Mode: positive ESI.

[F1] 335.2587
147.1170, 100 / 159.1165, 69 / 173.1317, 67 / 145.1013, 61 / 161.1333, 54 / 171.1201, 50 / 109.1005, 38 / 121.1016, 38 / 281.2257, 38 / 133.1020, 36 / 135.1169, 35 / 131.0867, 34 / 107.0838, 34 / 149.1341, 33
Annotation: Peaks explained: 173.1317 C13H17+, 159.1165 C12H15+, 147.1170 C11H15+, 145.1013 C11H13+. C21H35O3+; most likely C21H34O3 as [M+H]+. No structure assigned. Likely class: Steroids and steroid derivatives. Confidence 0.93. RT 142 s.
Ranked candidates for C21H34O3 [M+H]+: 0.30 11-Keto-pregnanediol, CC(O)C1CCC2C3CCC4CC(O)CCC4(C)C3C(=O)CC12C; 0.22 CC(=O)C1(O)CCC2C3CCC4CC(O)CCC4(C)C3CCC21C; 0.06 CC(=O)C1CCC2C3CC(O)C4CC(O)CCC4(C)C3CCC12C; 0.04 3alpha,12alpha-Dihydroxy-5beta-pregnan-20-one, CC(=O)C1CCC2C3CCC4CC(O)CCC4(C)C3CC(O)C12C; 0.03 Lycopersiconol, CC(=O)C1C(O)CC2C3CCC4CC(O)CCC4(C)C3CCC21C; 0.35 something else

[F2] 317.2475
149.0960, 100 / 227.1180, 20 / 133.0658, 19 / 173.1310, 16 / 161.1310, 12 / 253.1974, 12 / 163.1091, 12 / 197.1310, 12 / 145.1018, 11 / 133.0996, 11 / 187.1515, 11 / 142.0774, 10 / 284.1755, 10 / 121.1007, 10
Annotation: The ion is C21H33O2+. Confidence 0.98. RT 142 s.
Ranked candidates for C21H32O2 [M+H]+: 0.27 5beta-pregnan-3,20-dione, CC(=O)C1CCC2C3CCC4CC(=O)CCC4(C)C3CCC12C; 0.11 Methyl trans-communate, C=CC(C)=CCC1C(=C)CCC2C(C)(C(=O)OC)CCCC12C; 0.62 something else

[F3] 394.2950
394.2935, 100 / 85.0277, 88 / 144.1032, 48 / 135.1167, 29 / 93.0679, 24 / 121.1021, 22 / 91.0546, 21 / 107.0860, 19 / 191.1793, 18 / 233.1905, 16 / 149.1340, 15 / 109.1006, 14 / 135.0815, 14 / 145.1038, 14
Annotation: [M+H]+ of CAR 16:3, C23H39NO4 (rule-based lipid annotation). RT 182 s.

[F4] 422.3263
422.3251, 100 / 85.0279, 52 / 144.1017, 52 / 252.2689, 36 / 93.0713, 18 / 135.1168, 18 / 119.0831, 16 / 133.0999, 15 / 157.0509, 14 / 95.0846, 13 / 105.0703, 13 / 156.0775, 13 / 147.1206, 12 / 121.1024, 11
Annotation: Fragments: 144.1017 C7H14NO2+, 85.0279 C4H5O2+. The ion is C25H44NO4+. Confidence 0.98. RT 206 s.

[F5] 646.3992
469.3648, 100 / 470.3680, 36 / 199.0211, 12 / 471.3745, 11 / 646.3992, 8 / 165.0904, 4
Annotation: No confident match or formula. RT 279 s.

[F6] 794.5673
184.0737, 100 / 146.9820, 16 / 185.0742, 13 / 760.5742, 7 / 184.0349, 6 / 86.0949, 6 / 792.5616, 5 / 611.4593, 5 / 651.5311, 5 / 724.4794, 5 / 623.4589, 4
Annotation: C45H81NO8P+; most likely C45H80NO8P as [M+H]+. No structure assigned. Confidence 0.94. RT 384 s.

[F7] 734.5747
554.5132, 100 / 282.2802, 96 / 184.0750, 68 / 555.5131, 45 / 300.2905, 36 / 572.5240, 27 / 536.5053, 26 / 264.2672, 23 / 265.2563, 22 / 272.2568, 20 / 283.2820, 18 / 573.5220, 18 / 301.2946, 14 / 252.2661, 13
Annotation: Level 3: C40H79NO10 | [M+H]+ | HexCer 34:0;O4 or isomer. Sum composition; the individual chains are not resolved. Compound class: hexosylceramide. RT 420 s.

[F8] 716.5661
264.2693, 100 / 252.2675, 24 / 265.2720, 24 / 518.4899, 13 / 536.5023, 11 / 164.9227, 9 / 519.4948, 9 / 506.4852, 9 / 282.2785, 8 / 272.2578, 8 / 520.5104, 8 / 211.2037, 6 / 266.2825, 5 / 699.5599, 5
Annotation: Tentative: HexCer 34:1;O3 (C40H77NO9, [M+H]+). Class: hexosylceramide. RT 444 s.

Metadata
Source: Mus musculus
Mass spectrometer: impact
This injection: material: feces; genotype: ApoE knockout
Dataset: ApoE-Knockout Mice Hypoxia Antibiotics
